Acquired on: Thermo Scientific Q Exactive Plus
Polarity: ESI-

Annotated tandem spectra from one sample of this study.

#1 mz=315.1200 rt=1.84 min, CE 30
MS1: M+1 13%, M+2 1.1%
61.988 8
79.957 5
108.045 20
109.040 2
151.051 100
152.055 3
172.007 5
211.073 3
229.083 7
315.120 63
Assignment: Ion formula C13H19N2O7-; adduct and structure open.

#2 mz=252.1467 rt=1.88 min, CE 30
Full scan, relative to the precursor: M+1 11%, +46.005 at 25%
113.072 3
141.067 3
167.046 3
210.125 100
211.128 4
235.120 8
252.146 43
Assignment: Ion formula C11H18N5O2-; adduct and structure open. Likely class: Carboxylic acids and derivatives.

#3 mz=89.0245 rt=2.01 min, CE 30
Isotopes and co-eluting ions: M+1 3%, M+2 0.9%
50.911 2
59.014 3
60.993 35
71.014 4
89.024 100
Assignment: C3H5O3-; most likely C3H6O3 as [M-H]-. No structure assigned.
Chance of each structure for C3H6O3 [M-H]-: Lactic acid, CC(O)C(=O)O (0.09); Dihydroxyacetone, O=C(CO)CO (0.09); oxetane-2,2-diol, OC1(O)CCO1 (0.09); 3-hydroxypropionic acid, O=C(O)CCO (0.07); prop-2-ene-1,1,1-triol, C=CC(O)(O)O (0.06); other (0.60)

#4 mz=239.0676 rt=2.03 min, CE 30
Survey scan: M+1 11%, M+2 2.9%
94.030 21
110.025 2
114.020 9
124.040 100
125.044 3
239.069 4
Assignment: C10H11N2O5-; most likely C10H12N2O5 as [M-H]-. No structure assigned. Likely class: Carboxylic acids and derivatives.

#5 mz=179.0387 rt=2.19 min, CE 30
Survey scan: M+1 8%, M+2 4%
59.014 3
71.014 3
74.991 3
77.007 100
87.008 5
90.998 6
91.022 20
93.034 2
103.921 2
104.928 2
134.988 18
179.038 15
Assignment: C6H11O4S-; most likely C6H12O4S as [M-H]-. No structure assigned.
Chance of each structure for C6H12O4S [M-H]-: 2-hydroxy-3-(2-hydroxyethylsulfanyl)-2-methylpropanoic acid, CC(O)(CSCCO)C(=O)O (0.14); 2-hydroxy-4-(2-hydroxyethylsulfanyl)butanoic acid, O=C(O)C(O)CCSCCO (0.12); O=C(O)C(O)CSCCCO (in silico) (0.05); other (0.69)

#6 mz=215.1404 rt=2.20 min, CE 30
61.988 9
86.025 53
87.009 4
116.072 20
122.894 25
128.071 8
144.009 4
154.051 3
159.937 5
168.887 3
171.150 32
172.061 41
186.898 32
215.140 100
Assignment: Ion formula C10H19N2O3-; adduct and structure open. Likely class: Carboxylic acids and derivatives.

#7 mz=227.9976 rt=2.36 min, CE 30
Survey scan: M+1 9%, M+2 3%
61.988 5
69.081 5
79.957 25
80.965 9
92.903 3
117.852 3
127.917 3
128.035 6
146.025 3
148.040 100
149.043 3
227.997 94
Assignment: C8H6NO5S-; most likely C8H7NO5S as [M-H]-. No structure assigned.
Chance of each structure for C8H7NO5S [M-H]-: (2-oxo-1,3-dihydroindol-5-yl) hydrogen sulfate, O=C1Cc2cc(OS(=O)(=O)O)ccc2N1 (0.24); (5-hydroxy-1H-indol-6-yl) hydrogen sulfate, O=S(=O)(O)Oc1cc2[nH]ccc2cc1O (0.06); 5,6-dihydroxyindole-1-sulfonic acid, O=S(=O)(O)n1ccc2cc(O)c(O)cc21 (0.05); other (0.65)

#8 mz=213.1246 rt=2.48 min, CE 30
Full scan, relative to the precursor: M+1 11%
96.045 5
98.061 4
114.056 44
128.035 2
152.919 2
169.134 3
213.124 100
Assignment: C10H17N2O3-; most likely C10H18N2O3 as [M-H]-. No structure assigned. Likely class: Carboxylic acids and derivatives.
Chance of each structure for C10H18N2O3 [M-H]-: Valylproline, CC(C)C(N)C(=O)N1CCCC1C(=O)O (0.26); other (0.74)

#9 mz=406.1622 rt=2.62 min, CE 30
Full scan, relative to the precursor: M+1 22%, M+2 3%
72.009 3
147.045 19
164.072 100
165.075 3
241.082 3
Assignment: Ion C19H24N3O7-; neutral C19H25N3O7, RDBE 9; structure open.

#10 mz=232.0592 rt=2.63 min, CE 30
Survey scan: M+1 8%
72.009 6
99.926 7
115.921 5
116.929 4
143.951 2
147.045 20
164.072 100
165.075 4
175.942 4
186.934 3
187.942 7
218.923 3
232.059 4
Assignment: Best structure, with high confidence: Phenylalanine, NC(Cc1ccccc1)C(=O)O (C9H11NO2, [M-H+HCOONa]-). Likely class: Carboxylic acids and derivatives. This ion alone may not settle the call.

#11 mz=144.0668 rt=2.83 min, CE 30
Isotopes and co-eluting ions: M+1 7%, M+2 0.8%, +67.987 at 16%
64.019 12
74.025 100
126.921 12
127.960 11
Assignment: C6H10NO3-; most likely C6H11NO3 as [M-H]-. No structure assigned.
Chance of each structure for C6H11NO3 [M-H]-: N-butyrylglycine, CCCC(=O)NCC(=O)O (0.14); N-Isobutyrylglycine, CC(C)C(=O)NCC(=O)O (0.09); other (0.77)

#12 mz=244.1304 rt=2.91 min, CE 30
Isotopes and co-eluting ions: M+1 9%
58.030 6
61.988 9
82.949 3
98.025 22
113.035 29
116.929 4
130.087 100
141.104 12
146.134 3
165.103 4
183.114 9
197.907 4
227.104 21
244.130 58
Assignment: Ion formula C10H18N3O4-; adduct and structure open. Likely class: Carboxylic acids and derivatives.

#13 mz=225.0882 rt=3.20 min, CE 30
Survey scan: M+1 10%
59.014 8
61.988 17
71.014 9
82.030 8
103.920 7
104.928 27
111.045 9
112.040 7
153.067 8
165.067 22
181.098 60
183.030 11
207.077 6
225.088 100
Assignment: Ion formula C10H13N2O4-; adduct and structure open. Likely class: Carboxylic acids and derivatives.

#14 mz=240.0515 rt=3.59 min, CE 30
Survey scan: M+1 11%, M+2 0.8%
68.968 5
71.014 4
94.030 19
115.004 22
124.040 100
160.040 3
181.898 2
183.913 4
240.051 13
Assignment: Ion formula C10H10NO6-; adduct and structure open. Likely class: Carboxylic acids and derivatives.

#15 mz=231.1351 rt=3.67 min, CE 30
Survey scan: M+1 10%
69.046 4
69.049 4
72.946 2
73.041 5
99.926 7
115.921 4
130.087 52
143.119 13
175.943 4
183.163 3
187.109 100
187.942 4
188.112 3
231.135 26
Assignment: C10H19N2O4-; most likely C10H20N2O4 as [M-H]-. No structure assigned. Likely class: Carboxylic acids and derivatives.
Chance of each structure for C10H20N2O4 [M-H]-: Threonylleucine, CC(C)CC(NC(=O)C(N)C(C)O)C(=O)O (0.30); Thr-Ile, CCC(C)C(NC(=O)C(N)C(C)O)C(=O)O (0.20); other (0.50)

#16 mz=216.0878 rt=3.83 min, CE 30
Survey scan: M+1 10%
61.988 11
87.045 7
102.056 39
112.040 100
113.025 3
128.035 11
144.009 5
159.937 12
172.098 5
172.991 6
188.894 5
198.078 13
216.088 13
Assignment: Ion formula C9H14NO5-; adduct and structure open. Likely class: Carboxylic acids and derivatives.

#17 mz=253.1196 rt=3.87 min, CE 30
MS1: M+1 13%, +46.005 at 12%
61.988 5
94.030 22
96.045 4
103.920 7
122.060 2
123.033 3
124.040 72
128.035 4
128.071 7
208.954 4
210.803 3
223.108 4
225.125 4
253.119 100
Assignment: C12H17N2O4-; most likely C12H18N2O4 as [M-H]-. No structure assigned.
Chance of each structure for C12H18N2O4 [M-H]-: pyrraline, NC(CCCCn1c(C=O)ccc1CO)C(=O)O (0.23); Pyridosine, Cc1cc(=O)c(O)cn1CCCCC(N)C(=O)O (0.06); NC(CCCC[n+]1cc([O-])cc(CO)c1)C(=O)O (0.03); CCCCC(Nn1c(C=O)ccc1CO)C(=O)O (0.03); other (0.65)

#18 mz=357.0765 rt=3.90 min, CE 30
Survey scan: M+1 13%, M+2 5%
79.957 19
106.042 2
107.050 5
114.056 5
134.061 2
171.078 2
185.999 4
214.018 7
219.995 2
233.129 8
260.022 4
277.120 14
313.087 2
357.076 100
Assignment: C14H17N2O7S-; most likely C14H18N2O7S as [M-H]-. No structure assigned. Likely class: Carboxylic acids and derivatives.
Chance of each structure for C14H18N2O7S [M-H]-: NC(Cc1ccc(OS(=O)(=O)O)cc1)C(=O)N1CCCC1C(=O)O (in silico) (0.19); other (0.81)

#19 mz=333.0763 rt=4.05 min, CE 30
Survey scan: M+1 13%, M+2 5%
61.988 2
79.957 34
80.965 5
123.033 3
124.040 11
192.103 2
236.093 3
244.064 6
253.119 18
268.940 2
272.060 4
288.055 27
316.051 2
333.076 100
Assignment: C12H17N2O7S-; most likely C12H18N2O7S as [M-H]-. No structure assigned.

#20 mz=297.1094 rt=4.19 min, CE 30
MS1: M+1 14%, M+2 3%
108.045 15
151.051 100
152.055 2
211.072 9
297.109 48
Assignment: Best ion formula, uncertain: C13H17N2O6-.

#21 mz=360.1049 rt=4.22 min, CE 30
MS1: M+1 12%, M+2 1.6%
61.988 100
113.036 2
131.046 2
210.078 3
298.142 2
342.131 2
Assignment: Formula only (level 4): ion C13H18N3O9-; adduct uncertain.

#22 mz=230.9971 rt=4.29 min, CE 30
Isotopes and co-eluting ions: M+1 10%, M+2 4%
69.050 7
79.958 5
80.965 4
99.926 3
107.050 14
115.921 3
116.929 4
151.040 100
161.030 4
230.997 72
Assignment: C8H7O6S-; most likely C8H8O6S as [M-H]-. No structure assigned.
Chance of each structure for C8H8O6S [M-H]-: 2-[4-(sulfooxy)phenyl]acetic acid, O=C(O)Cc1ccc(OS(=O)(=O)O)cc1 (0.30); 3-Hydroxyphenylaceitic acid sulfate, O=C(O)Cc1cccc(OS(=O)(=O)O)c1 (0.04); other (0.66)

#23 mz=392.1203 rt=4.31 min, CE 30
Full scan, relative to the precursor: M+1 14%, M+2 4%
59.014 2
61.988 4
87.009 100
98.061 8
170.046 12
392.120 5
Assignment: C15H22NO11-; most likely C15H23NO11 as [M-H]-. No structure assigned.
Chance of each structure for C15H23NO11 [M-H]-: CC(=O)NC1C(O)CC(O)(C(=O)O)OC1C(O)C(COC(C)=O)OC(C)=O (0.18); CC(=O)NC1C(O)CC(O)(C(=O)O)OC1C(OC(C)=O)C(O)COC(C)=O (0.12); CC(=O)NC(C(O)CC(=O)C(=O)O)C(O)C(OC(C)=O)C(O)COC(C)=O (0.03); other (0.67)

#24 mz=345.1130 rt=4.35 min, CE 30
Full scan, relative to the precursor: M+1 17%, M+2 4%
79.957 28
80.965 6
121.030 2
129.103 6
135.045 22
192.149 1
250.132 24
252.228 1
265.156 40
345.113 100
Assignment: C14H21N2O6S-; most likely C14H22N2O6S as [M-H]-. No structure assigned. Likely class: Organic sulfuric acids and derivatives.
Chance of each structure for C14H22N2O6S [M-H]-: COc1cc(CCC(=O)NCCCCN)ccc1OS(=O)(=O)O (in silico) (0.13); other (0.87)

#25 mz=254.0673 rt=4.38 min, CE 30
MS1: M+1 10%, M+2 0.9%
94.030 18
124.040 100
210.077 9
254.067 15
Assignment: C11H12NO6-; most likely C11H13NO6 as [M-H]-. No structure assigned.
Chance of each structure for C11H13NO6 [M-H]-: O=Cc1ccc(CO)n1C(CCC(=O)O)C(=O)O (in silico) (0.19); 2-(3-hydroxy-2-methyl-4-oxo-1-pyridinyl)pentanedioic acid, Cc1c(O)c(=O)ccn1C(CCC(=O)O)C(=O)O (0.03); other (0.78)

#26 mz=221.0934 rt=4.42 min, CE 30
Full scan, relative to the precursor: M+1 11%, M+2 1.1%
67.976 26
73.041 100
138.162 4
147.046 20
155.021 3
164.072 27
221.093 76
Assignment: [M-H]- of C11H14N2O3: Glycyl-phenylalanine, NCC(=O)NC(Cc1ccccc1)C(=O)O, or an isomer much like it. Likely class: Carboxylic acids and derivatives.
Chance of each structure for C11H14N2O3 [M-H]-: Glycyl-phenylalanine, NCC(=O)NC(Cc1ccccc1)C(=O)O (0.94); other (0.06)

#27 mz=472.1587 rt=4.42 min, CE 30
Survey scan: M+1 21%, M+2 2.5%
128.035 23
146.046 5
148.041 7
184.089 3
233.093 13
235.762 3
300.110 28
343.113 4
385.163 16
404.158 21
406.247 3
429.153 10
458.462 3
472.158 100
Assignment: C20H22N7O7-; most likely C20H23N7O7 as [M-H]-. No structure assigned. Likely class: Carboxylic acids and derivatives.
Chance of each structure for C20H23N7O7 [M-H]-: N=c1nc(O)c2c([nH]1)N=CC(CNc1ccc(C(=O)NC(CCC(=O)O)C(=O)O)cc1)N2CO (0.14); CN1C(=O)c2nc(N)nc(=O)n2CC1CNc1ccc(C(=O)NC(CCC(=O)O)C(=O)O)cc1 (0.07); Nc1nc(O)c2c(n1)NC(CNc1ccc(C(=O)NC(CCC(=O)O)C(=O)O)cc1)CN2C=O (0.04); other (0.75)

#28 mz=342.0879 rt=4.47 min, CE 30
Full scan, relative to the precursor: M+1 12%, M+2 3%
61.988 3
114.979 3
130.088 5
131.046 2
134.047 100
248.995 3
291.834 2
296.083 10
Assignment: Ion formula C12H16N5O5S-; adduct and structure open.

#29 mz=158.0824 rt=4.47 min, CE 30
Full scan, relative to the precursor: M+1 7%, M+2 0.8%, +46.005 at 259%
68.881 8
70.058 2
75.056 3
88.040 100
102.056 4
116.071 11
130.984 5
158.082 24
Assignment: C7H12NO3-; most likely C7H13NO3 as [M-H]-. No structure assigned.

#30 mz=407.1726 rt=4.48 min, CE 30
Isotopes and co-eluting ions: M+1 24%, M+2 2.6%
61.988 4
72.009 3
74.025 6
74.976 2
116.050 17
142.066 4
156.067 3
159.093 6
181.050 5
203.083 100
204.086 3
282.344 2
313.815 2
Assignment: Ion formula C22H23N4O4-; adduct and structure open. Likely class: Carboxylic acids and derivatives.

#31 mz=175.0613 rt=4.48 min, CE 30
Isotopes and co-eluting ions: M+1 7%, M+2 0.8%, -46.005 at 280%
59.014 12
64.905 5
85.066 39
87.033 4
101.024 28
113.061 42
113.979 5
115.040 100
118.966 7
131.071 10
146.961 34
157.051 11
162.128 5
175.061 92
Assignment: Ion formula C7H11O5-; adduct and structure open.

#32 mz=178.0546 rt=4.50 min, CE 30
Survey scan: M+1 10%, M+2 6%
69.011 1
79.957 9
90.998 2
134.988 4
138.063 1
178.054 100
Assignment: C6H12NO3S-; most likely C6H13NO3S as [M-H]-. No structure assigned.
Chance of each structure for C6H13NO3S [M-H]-: Cyclamate, O=S(=O)(O)NC1CCCCC1 (0.14); other (0.86)

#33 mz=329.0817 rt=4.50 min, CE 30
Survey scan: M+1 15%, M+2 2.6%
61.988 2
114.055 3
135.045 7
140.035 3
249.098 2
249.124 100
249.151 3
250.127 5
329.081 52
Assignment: C13H17N2O6S-; most likely C13H18N2O6S as [M-H]-. No structure assigned.
Chance of each structure for C13H18N2O6S [M-H]-: NCCCCN=C(O)C=Cc1ccc(O)c(OS(=O)(=O)O)c1 (0.13); other (0.87)
